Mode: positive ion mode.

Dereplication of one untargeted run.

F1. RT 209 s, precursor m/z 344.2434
344.244 100 precursor
326.233 13 C18H32NO4+
325.152 11
308.222 30 C18H30NO3+
290.212 20 C18H28NO2+
203.087 10
202.084 37
189.112 7 C9H17O4+
184.044 10
170.118 7 C9H16NO2+
146.058 6
125.096 9 C8H13O+
121.101 7 C9H13+
97.101 6 C7H13+
95.086 7 C7H11+
86.096 11 C5H12N+
84.081 6 C5H10N+
81.070 7 C6H9+
Ion formula C18H34NO5+; adduct and structure open. Confidence 0.92.

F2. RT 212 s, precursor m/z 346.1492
329.211 21
329.125 21 C15H21O8+
254.204 11
253.196 11
231.138 12
207.102 42 C12H15O3+
189.091 20 C12H13O2+
179.107 15 C11H15O2+
161.096 100 C11H13O+
147.117 11 C11H15+
147.081 32 C10H11O+
143.086 12 C11H11+
133.101 22 C10H13+
119.086 23 C9H11+
99.044 12 C5H7O2+
95.086 13 C7H11+
84.081 14
81.070 16 C6H9+
Ion formula C15H24NO8+; adduct and structure open. Confidence 0.96.

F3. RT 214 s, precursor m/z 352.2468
335.238 10
334.238 70 C20H32NO3+
317.230 10
316.227 100 C20H30NO2+
298.216 26 C20H28NO+
228.111 11
227.107 69
177.055 23 C10H9O3+
142.086 9 C7H12NO2+
120.081 9 C8H10N+
109.101 9 C8H13+
105.070 9 C8H9+
95.086 9 C7H11+
93.070 6 C7H9+
86.096 16 C5H12N+
84.081 17 C5H10N+
81.070 15 C6H9+
70.065 12 C4H8N+
Ion formula C20H34NO4+; adduct and structure open. Confidence 0.95.
